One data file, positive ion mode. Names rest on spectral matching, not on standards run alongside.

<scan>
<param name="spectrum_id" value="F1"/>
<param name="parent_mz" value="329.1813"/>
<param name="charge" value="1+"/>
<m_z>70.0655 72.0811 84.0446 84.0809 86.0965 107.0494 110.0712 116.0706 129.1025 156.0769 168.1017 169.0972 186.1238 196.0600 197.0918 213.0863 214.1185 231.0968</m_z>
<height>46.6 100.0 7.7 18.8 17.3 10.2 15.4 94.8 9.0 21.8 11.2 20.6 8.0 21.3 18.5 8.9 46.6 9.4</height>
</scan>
Likely formula C14H24N4O5 ([M+H]+, ion C14H25N4O5+). (p = 0.94). Retention time: 28 s.
Peak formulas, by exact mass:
231.0968 C9H15N2O5+ loss of C5H10N2
214.1185 C9H16N3O3+
213.0863 C9H13N2O4+
197.0918 C9H13N2O3+
196.0600 C9H10NO4+
186.1238 C8H16N3O2+
169.0972 C8H13N2O2+
168.1017 C9H14NO2+
156.0769 C6H10N3O2+
129.1025 C6H13N2O+
116.0706 C5H10NO2+
110.0712 C5H8N3+
107.0494 C7H7O+
86.0965 C5H12N+
84.0809 C5H10N+
84.0446 C4H6NO+
72.0811 C4H10N+
70.0655 C4H8N+
Chance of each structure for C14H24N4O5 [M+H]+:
Val-Asn-Pro, CC(C)C(N)C(=O)NC(CC(N)=O)C(=O)N1CCCC1C(=O)O (47%)
not listed (53%)

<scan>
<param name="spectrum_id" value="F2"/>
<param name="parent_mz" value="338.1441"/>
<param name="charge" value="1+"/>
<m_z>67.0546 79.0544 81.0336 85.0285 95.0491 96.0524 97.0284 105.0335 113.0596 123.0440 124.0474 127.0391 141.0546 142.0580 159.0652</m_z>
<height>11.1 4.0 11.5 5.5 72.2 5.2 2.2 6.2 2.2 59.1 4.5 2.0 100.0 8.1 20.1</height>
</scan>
Likely formula C13H20O9 ([M+NH4]+, ion C13H24NO9+). (p = 0.99). Retention time: 28 s.
Peak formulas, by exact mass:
159.0652 C7H11O4+
141.0546 C7H9O3+
123.0440 C7H7O2+
105.0335 C7H5O+
95.0491 C6H7O+
85.0285 C4H5O2+
81.0336 C5H5O+
67.0546 C5H7+

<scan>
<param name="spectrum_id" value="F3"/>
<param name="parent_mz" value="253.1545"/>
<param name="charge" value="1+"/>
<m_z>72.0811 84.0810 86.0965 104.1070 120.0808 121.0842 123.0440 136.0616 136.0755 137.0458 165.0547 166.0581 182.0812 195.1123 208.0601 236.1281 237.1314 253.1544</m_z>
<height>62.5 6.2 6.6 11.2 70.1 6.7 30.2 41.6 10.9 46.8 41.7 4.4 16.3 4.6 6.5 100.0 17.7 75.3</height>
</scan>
Likely formula C13H20N2O3 ([M+H]+, ion C13H21N2O3+). (p = 0.93). Retention time: 29 s.
Peak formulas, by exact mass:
253.1544 precursor
236.1281 C13H18NO3+ loss of NH3
195.1123 C10H15N2O2+ loss of C3H6O
182.0812 C9H12NO3+ loss of C4H9N
165.0547 C9H9O3+ loss of C4H12N2
136.0755 C8H10NO+
123.0440 C7H7O2+
120.0808 C8H10N+
104.1070 C5H14NO+
86.0965 C5H12N+
84.0810 C5H10N+
72.0811 C4H10N+
Chance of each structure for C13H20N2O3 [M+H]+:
N-(4-aminobutyl)-3-(3,4-dihydroxyphenyl)propanimidic acid, NCCCCNC(=O)CCc1ccc(O)c(O)c1 (49%)
NCCCCNC(Cc1ccc(O)cc1)C(=O)O (5%)
not listed (46%)

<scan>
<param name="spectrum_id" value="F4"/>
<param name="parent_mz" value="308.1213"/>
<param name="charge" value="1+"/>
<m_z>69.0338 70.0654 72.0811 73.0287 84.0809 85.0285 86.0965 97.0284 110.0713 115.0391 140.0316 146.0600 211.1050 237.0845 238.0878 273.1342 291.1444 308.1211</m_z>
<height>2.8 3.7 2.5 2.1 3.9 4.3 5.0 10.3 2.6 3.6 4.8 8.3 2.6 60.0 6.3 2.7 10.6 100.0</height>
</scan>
Likely formula C12H19N3O5 ([M+Na]+, ion C12H19N3NaO5+). (p = 0.96). Retention time: 32 s.
Peak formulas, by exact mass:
308.1211 precursor
237.0845 C9H14N2NaO4+ loss of C3H5NO
211.1050 C8H16N2NaO3+ loss of C4H3NO2
146.0600 C9H8NO+
140.0316 C4H7NNaO3+
115.0391 C5H7O3+
110.0713 C5H8N3+
97.0284 C5H5O2+
86.0965 C5H12N+
85.0285 C4H5O2+
84.0809 C5H10N+
72.0811 C4H10N+
70.0654 C4H8N+
69.0338 C4H5O+

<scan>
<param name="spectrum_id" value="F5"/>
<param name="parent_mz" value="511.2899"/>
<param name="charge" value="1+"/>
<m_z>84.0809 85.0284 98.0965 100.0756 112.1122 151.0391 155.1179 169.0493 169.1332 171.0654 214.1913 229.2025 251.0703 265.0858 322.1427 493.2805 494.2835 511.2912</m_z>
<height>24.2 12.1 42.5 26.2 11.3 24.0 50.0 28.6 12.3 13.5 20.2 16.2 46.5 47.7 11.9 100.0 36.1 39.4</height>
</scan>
Likely formula C28H38N4O5 ([M+H]+, ion C28H39N4O5+). (p = 0.92). Retention time: 34 s.
Peak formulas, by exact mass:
511.2912 precursor
493.2805 C28H37N4O4+ loss of H2O
322.1427 C20H20NO3+
265.0858 C17H13O3+
251.0703 C16H11O3+
229.2025 C11H25N4O+
214.1913 C11H24N3O+
169.1332 C9H17N2O+
169.0493 C8H9O4+
155.1179 C8H15N2O+
151.0391 C8H7O3+
112.1122 C7H14N+
100.0756 C5H10NO+
98.0965 C6H12N+
85.0284 C4H5O2+
84.0809 C5H10N+

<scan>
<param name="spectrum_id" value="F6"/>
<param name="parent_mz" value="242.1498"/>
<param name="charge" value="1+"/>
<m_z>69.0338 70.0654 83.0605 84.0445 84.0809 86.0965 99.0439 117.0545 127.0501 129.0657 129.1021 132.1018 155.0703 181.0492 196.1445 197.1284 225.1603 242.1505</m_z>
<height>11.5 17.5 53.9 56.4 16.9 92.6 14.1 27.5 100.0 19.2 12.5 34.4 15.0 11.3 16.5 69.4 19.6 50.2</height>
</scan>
The ion is C11H20N3O3+. Likely class: Carboxylic acids and derivatives. (p = 0.92). Retention time: 35 s.
Peak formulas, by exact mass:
242.1505 precursor
197.1284 C10H17N2O2+ loss of CH3NO
196.1445 C10H18N3O+ loss of CH2O2
155.0703 C8H11O3+ loss of C3H9N3
132.1018 C6H14NO2+
129.1021 C6H13N2O+
129.0657 C5H9N2O2+
127.0501 C5H7N2O2+
117.0545 C5H9O3+
99.0439 C5H7O2+
86.0965 C5H12N+
84.0809 C5H10N+
84.0445 C4H6NO+
83.0605 C4H7N2+
70.0654 C4H8N+
69.0338 C4H5O+
Chance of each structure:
CCC(C)C(NC(=O)C1CCC(N)=N1)C(=O)O as [M+H]+ (in silico) (15%)
Gln-Ile, CCC(C)C(NC(=O)C(N)CCC(N)=O)C(=O)O as [M+H-H2O]+ (8%)
CC(C)CC1NC(=O)C(CCC(N)=O)NC1=O as [M+H]+ (5%)
not listed (72%)

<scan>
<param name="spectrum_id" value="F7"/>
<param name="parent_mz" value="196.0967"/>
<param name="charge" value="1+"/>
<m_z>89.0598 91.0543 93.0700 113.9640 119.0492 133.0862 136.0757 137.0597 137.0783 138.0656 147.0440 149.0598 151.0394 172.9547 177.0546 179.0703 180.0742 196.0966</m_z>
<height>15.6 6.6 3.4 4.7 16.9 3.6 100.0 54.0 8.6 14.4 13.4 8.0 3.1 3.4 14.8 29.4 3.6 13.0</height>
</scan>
C10H13NO3, [M+H]+: Tyrosine methyl ester or an isomer (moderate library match). COC(=O)C(N)Cc1ccc(O)cc1. Compound class: Organic acids and derivatives / Carboxylic acids and derivatives. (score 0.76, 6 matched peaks). Retention time: 40 s.
Peak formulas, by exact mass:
196.0966 precursor
179.0703 C10H11O3+ loss of NH3
147.0440 C9H7O2+ loss of CH7NO
137.0597 C8H9O2+ loss of C2H5NO
136.0757 C8H10NO+ loss of C2H4O2
119.0492 C8H7O+ loss of C2H7NO2
91.0543 C7H7+

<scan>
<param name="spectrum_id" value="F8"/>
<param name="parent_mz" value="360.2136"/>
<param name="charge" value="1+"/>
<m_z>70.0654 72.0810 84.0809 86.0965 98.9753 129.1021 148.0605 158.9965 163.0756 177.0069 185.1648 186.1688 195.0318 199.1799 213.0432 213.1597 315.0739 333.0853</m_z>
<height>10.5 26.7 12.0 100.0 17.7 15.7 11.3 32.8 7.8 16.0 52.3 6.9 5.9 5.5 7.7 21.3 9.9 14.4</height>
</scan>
Likely formula C16H29N3O6 ([M+H]+, ion C16H30N3O6+). (p = 0.93). Retention time: 41 s.
Peak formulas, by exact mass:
213.1597 C11H21N2O2+
199.1799 C11H23N2O+
185.1648 C10H21N2O+
163.0756 C10H11O2+
148.0605 C5H10NO4+
129.1021 C6H13N2O+
86.0965 C5H12N+
84.0809 C5H10N+
72.0810 C4H10N+
70.0654 C4H8N+
Chance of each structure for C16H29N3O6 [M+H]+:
Leu-Val-Glu, CC(C)CC(N)C(=O)NC(C(=O)NC(CCC(=O)O)C(=O)O)C(C)C (7%)
Val-Leu-Glu, CC(C)CC(NC(=O)C(N)C(C)C)C(=O)NC(CCC(=O)O)C(=O)O (6%)
not listed (87%)

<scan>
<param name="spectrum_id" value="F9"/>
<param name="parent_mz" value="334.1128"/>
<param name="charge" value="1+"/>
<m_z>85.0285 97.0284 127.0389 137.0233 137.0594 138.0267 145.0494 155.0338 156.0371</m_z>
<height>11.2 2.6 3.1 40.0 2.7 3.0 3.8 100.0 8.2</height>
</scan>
Likely formula C13H16O9 ([M+NH4]+, ion C13H20NO9+). (p = 0.99). Retention time: 46 s.
Peak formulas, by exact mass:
155.0338 C7H7O4+
137.0233 C7H5O3+
85.0285 C4H5O2+
Chance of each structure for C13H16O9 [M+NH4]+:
2,3-dihydroxybenzoic acid 3-O-glucoside, O=C(O)c1cccc(OC2OC(CO)C(O)C(O)C2O)c1O (4%)
2,5-dihydroxybenzoic acid 2-O-glucoside, O=C(O)c1cc(O)ccc1OC1OC(CO)C(O)C(O)C1O (3%)
gentisic acid 5-O-beta-glucoside, O=C(O)c1cc(OC2OC(CO)C(O)C(O)C2O)ccc1O (3%)
not listed (90%)

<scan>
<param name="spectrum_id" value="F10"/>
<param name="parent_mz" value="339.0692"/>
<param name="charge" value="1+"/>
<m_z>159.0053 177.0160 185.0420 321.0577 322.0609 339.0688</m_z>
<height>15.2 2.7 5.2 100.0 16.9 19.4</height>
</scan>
Likely formula C13H16O9 ([M+Na]+, ion C13H16NaO9+). (p = 0.98). Retention time: 47 s.
Peak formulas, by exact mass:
339.0688 precursor
321.0577 C13H14NaO8+ loss of H2O
185.0420 C6H10NaO5+
159.0053 C7H4NaO3+

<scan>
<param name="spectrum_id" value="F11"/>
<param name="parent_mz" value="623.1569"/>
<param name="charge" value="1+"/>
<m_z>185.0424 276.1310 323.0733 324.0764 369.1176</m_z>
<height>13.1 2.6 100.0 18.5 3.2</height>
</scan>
The ion is C26H32NaO16+. Likely class: Organooxygen compounds. (p = 0.99). Retention time: 49 s.
Peak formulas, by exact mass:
323.0733 C13H16NaO8+
185.0424 C6H10NaO5+

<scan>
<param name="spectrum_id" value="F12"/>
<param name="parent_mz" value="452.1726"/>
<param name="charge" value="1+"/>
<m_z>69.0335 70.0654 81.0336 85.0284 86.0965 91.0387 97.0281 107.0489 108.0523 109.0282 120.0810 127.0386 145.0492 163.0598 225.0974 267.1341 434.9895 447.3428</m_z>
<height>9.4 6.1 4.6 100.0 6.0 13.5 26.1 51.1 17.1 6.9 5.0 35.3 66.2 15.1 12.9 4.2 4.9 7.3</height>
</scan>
Likely formula C18H26O12 ([M+NH4]+, ion C18H30NO12+). (p = 0.94). Retention time: 52 s.
Peak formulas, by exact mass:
225.0974 C8H17O7+
163.0598 C6H11O5+
145.0492 C6H9O4+
127.0386 C6H7O3+
109.0282 C6H5O2+
107.0489 C7H7O+
97.0281 C5H5O2+
91.0387 C3H7O3+
85.0284 C4H5O2+
81.0336 C5H5O+
69.0335 C4H5O+
Chance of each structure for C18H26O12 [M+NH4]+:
OCC1OC(OCC2OC(Oc3ccc(O)cc3)C(O)C(O)C2O)C(O)C(O)C1O (7%)
OCC1OC(OC2C(Oc3ccc(O)cc3)OC(CO)C(O)C2O)C(O)C(O)C1O (5%)
not listed (88%)

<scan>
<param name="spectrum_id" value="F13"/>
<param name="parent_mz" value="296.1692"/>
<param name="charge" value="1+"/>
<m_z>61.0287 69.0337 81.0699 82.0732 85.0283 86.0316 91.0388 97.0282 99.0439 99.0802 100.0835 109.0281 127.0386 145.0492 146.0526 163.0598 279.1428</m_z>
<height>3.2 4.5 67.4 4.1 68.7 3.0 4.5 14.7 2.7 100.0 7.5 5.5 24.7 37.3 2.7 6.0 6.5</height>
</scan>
Likely formula C12H22O7 ([M+NH4]+, ion C12H26NO7+). Likely class: Organooxygen compounds. (p = 0.96). Retention time: 52 s.
Peak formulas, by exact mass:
279.1428 C12H23O7+ loss of NH3
163.0598 C6H11O5+
145.0492 C6H9O4+
127.0386 C6H7O3+
109.0281 C6H5O2+
99.0802 C6H11O+
97.0282 C5H5O2+
91.0388 C3H7O3+
85.0283 C4H5O2+
81.0699 C6H9+
69.0337 C4H5O+
Chance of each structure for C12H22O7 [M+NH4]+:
OCC1OC(OC2CCCCC2O)C(O)C(O)C1O (in silico) (14%)
OCC1OC(OC2CCC(O)CC2)C(O)C(O)C1O (10%)
not listed (76%)

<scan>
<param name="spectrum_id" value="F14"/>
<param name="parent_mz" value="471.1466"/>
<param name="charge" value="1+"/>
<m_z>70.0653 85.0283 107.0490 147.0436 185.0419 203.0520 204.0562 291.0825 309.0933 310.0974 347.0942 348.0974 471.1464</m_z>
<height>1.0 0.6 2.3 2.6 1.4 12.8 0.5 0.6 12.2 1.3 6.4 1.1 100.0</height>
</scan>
Likely formula C19H28O12 ([M+Na]+, ion C19H28NaO12+). Likely class: Organooxygen compounds. (p = 0.99). Retention time: 54 s.
Peak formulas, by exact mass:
471.1464 precursor
347.0942 C12H20NaO10+
309.0933 C13H18NaO7+
291.0825 C13H16NaO6+
203.0520 C6H12NaO6+
185.0419 C6H10NaO5+
147.0436 C9H7O2+
107.0490 C7H7O+
85.0283 C4H5O2+

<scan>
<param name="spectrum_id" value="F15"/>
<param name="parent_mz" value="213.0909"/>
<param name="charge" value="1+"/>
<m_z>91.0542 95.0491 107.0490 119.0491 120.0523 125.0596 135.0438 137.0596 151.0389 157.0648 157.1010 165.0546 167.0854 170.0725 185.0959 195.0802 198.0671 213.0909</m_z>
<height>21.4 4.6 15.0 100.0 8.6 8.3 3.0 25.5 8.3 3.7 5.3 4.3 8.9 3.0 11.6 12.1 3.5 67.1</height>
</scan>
The ion is C14H13O2+. (p = 1.00). Retention time: 56 s.
Peak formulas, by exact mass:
213.0909 precursor
195.0802 C14H11O+ loss of H2O
185.0959 C13H13O+ loss of CO
167.0854 C13H11+ loss of CH2O2
157.1010 C12H13+ loss of C2O2
137.0596 C8H9O2+ loss of C6H4
125.0596 C7H9O2+ loss of C7H4
119.0491 C8H7O+ loss of C6H6O
107.0490 C7H7O+
95.0491 C6H7O+
91.0542 C7H7+

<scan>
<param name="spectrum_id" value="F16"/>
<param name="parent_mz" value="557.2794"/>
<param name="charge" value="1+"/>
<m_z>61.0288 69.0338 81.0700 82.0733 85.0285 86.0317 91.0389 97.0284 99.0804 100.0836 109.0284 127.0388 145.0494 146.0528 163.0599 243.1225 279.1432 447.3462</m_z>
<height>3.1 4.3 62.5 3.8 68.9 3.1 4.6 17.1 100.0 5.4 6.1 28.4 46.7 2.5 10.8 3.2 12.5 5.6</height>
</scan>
The ion is C24H45O14+. (p = 1.00). Retention time: 57 s.
Peak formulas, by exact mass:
279.1432 C12H23O7+
163.0599 C6H11O5+
145.0494 C6H9O4+
127.0388 C6H7O3+
109.0284 C6H5O2+
99.0804 C6H11O+
97.0284 C5H5O2+
91.0389 C3H7O3+
85.0285 C4H5O2+
81.0700 C6H9+
69.0338 C4H5O+

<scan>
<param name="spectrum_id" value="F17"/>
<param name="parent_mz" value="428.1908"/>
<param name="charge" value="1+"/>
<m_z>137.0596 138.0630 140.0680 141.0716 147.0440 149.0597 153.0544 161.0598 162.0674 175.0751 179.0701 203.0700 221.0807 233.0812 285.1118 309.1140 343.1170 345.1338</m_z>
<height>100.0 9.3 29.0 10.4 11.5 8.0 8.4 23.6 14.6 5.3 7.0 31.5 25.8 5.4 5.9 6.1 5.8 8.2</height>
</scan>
Likely formula C20H26O9 ([M+NH4]+, ion C20H30NO9+). (p = 0.96). Retention time: 58 s.
Peak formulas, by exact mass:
345.1338 C19H21O6+ loss of CH9NO3
343.1170 C19H19O6+ loss of CH11NO3
309.1140 C19H17O4+
285.1118 C17H17O4+
233.0812 C13H13O4+
221.0807 C12H13O4+
203.0700 C12H11O3+
179.0701 C10H11O3+
175.0751 C11H11O2+
162.0674 C10H10O2+•
161.0598 C10H9O2+
153.0544 C8H9O3+
149.0597 C9H9O2+
147.0440 C9H7O2+
137.0596 C8H9O2+
Chance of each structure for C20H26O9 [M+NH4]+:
COc1cc(C(O)C(CO)Oc2ccc(C(O)C(O)CO)cc2OC)ccc1O (49%)
not listed (51%)

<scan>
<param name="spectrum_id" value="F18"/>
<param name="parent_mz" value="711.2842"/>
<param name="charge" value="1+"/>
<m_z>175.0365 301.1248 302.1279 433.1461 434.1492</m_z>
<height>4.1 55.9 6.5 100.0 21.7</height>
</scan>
Formula only (level 4): C28H47N4O15P, [M+H]+. Retention time: 59 s.
Peak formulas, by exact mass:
301.1248 C9H21N2O9+
175.0365 C3H12O6P+

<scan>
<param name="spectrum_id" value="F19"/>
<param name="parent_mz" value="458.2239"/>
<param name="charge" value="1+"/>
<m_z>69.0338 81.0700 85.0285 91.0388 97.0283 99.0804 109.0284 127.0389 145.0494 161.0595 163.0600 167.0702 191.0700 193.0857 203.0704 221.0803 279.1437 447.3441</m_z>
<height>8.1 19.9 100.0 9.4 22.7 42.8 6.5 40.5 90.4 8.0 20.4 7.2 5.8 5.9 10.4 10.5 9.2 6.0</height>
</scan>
Likely formula C18H32O12 ([M+NH4]+, ion C18H36NO12+). (p = 1.00). Retention time: 64 s.
Peak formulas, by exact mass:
279.1437 C12H23O7+
221.0803 C12H13O4+
203.0704 C12H11O3+
193.0857 C11H13O3+
191.0700 C11H11O3+
167.0702 C9H11O3+
163.0600 C6H11O5+
161.0595 C10H9O2+
145.0494 C6H9O4+
127.0389 C6H7O3+
109.0284 C6H5O2+
99.0804 C6H11O+
97.0283 C5H5O2+
91.0388 C3H7O3+
85.0285 C4H5O2+
81.0700 C6H9+
69.0338 C4H5O+

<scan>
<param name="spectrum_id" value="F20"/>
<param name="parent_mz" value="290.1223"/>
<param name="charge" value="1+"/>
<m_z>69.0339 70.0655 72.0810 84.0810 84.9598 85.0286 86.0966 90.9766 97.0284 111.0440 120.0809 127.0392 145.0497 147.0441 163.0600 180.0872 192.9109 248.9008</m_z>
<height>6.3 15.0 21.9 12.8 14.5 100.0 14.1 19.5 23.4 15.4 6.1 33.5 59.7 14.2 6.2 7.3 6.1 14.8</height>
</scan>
The ion is C12H20NO7+. (p = 1.00). Retention time: 73 s.
Peak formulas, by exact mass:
180.0872 C6H14NO5+
163.0600 C6H11O5+
147.0441 C9H7O2+
145.0497 C6H9O4+
127.0392 C6H7O3+
111.0440 C6H7O2+
97.0284 C5H5O2+
85.0286 C4H5O2+
69.0339 C4H5O+

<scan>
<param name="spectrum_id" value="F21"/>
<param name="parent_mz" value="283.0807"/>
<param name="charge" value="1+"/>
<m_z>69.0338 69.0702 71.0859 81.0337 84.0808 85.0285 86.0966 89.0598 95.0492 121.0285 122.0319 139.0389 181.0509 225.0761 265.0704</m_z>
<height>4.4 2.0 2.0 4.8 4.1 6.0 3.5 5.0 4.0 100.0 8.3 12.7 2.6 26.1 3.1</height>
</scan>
The ion is C13H15O7+. (p = 1.00). Retention time: 74 s.
Peak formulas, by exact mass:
225.0761 C11H13O5+ loss of C2H2O2
139.0389 C7H7O3+
121.0285 C7H5O2+
95.0492 C6H7O+
89.0598 C4H9O2+
85.0285 C4H5O2+
81.0337 C5H5O+
69.0338 C4H5O+

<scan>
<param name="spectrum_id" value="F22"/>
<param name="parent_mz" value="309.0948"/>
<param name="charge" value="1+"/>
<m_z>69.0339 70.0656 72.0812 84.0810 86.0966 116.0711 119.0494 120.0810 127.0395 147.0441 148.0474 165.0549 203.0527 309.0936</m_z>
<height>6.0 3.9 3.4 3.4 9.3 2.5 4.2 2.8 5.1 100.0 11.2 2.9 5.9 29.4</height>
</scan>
The ion is C15H17O7+. (p = 1.00). Retention time: 75 s.
Peak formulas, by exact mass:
309.0936 precursor
147.0441 C9H7O2+
127.0395 C6H7O3+
119.0494 C8H7O+
69.0339 C4H5O+

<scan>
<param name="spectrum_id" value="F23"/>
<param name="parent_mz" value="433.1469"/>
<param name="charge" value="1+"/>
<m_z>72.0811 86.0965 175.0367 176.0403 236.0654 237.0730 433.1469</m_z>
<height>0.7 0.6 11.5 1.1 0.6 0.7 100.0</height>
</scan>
Likely formula C20H26O9 ([M+Na]+, ion C20H26NaO9+). Another ion of the same compound would help confirm this. (p = 0.92). Retention time: 77 s.
Peak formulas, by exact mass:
433.1469 precursor
237.0730 C10H14NaO5+
175.0367 C8H8NaO3+

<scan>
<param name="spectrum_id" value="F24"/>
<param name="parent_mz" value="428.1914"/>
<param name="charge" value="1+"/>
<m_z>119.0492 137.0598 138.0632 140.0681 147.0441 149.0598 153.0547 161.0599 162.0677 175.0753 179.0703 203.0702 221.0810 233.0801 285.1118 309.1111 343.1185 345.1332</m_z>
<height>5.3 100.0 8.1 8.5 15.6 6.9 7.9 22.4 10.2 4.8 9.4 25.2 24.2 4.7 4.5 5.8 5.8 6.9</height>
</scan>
Likely formula C20H26O9 ([M+NH4]+, ion C20H30NO9+). (p = 0.97). Retention time: 80 s.
Peak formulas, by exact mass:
345.1332 C19H21O6+ loss of CH9NO3
343.1185 C19H19O6+ loss of CH11NO3
309.1111 C19H17O4+
285.1118 C17H17O4+
233.0801 C13H13O4+
221.0810 C12H13O4+
203.0702 C12H11O3+
179.0703 C10H11O3+
175.0753 C11H11O2+
162.0677 C10H10O2+•
161.0599 C10H9O2+
153.0547 C8H9O3+
149.0598 C9H9O2+
147.0441 C9H7O2+
137.0598 C8H9O2+
119.0492 C8H7O+
Chance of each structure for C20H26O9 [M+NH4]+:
COc1cc(C(O)C(CO)Oc2ccc(C(O)C(O)CO)cc2OC)ccc1O (49%)
not listed (51%)

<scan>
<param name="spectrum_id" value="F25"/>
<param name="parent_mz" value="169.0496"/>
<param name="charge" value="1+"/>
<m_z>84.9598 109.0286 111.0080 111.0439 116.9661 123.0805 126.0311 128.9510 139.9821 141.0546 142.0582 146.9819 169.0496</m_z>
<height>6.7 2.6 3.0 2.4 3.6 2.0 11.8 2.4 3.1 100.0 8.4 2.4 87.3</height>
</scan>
Likely formula C8H8O4 ([M+H]+, ion C8H9O4+). Likely class: Organooxygen compounds. (p = 0.96). Retention time: 80 s.
Peak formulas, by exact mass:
169.0496 precursor
141.0546 C7H9O3+ loss of CO
126.0311 C6H6O3+•
Chance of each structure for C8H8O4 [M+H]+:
2,6-Dimethoxyquinone, COC1=CC(=O)C=C(OC)C1=O (30%)
2,5-Dimethoxy-1,4-benzoquinone, COC1=CC(=O)C(OC)=CC1=O (17%)
4,5-dimethoxycyclohexa-3,5-diene-1,2-dione, COC1=CC(=O)C(=O)C=C1OC (16%)
3,5-dimethoxycyclohexa-3,5-diene-1,2-dione, COC1=CC(=O)C(=O)C(OC)=C1 (8%)
2,3-Dimethoxy-1,4-benzoquinone, COC1=C(OC)C(=O)C=CC1=O (7%)
not listed (22%)

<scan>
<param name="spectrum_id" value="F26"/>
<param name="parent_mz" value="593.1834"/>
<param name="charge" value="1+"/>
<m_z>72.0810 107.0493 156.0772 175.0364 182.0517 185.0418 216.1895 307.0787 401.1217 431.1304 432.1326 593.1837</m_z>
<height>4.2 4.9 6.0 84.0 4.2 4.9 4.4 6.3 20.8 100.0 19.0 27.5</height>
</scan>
Likely formula C26H34O14 ([M+Na]+, ion C26H34NaO14+). (p = 0.97). Retention time: 81 s.
Peak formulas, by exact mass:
593.1837 precursor
431.1304 C20H24NaO9+
307.0787 C13H16NaO7+
185.0418 C6H10NaO5+
175.0364 C8H8NaO3+
107.0493 C7H7O+

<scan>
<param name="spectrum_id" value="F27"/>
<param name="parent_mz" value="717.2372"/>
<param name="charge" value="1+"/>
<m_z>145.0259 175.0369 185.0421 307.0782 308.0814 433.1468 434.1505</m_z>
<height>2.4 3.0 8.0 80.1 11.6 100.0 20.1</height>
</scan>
Likely formula C33H42O16 ([M+Na]+, ion C33H42NaO16+). (p = 0.94). Retention time: 83 s.
Peak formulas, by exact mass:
307.0782 C13H16NaO7+
185.0421 C6H10NaO5+

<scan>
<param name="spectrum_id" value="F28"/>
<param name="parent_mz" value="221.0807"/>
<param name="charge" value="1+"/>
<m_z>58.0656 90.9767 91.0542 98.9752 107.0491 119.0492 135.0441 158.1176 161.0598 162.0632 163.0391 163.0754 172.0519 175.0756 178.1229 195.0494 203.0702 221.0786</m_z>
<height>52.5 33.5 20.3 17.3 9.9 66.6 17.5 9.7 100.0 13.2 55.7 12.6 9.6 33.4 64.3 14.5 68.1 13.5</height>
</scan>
The ion is C12H13O4+. (p = 1.00). Retention time: 84 s.
Peak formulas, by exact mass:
221.0786 precursor
203.0702 C12H11O3+ loss of H2O
175.0756 C11H11O2+ loss of CH2O2
163.0754 C10H11O2+ loss of C2H2O2
163.0391 C9H7O3+ loss of C3H6O
161.0598 C10H9O2+ loss of C2H4O2
135.0441 C8H7O2+ loss of C4H6O2
119.0492 C8H7O+
107.0491 C7H7O+
91.0542 C7H7+

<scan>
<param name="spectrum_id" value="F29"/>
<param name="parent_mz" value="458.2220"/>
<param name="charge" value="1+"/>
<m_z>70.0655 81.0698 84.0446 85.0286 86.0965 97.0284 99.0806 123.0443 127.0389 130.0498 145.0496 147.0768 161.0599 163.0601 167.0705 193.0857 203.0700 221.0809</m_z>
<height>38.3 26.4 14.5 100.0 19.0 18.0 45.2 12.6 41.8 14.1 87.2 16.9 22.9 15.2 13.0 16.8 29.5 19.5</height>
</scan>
The ion is C18H36NO12+. (p = 1.00). Retention time: 84 s.
Peak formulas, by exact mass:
221.0809 C12H13O4+
203.0700 C12H11O3+
193.0857 C11H13O3+
167.0705 C9H11O3+
163.0601 C6H11O5+
161.0599 C10H9O2+
145.0496 C6H9O4+
127.0389 C6H7O3+
123.0443 C7H7O2+
99.0806 C6H11O+
97.0284 C5H5O2+
85.0286 C4H5O2+
81.0698 C6H9+

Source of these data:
Source: Mus musculus
Mass spectrometer: Q Exactive
Study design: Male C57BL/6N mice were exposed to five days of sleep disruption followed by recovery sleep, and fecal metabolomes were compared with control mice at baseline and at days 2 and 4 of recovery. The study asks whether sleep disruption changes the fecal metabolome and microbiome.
Material: feces
Strain: C57BL/6N
Method: C18 UHPLC, Q Exactive, positive mode
Title: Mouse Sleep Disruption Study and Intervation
Tags: Sleep Disruption
Accession: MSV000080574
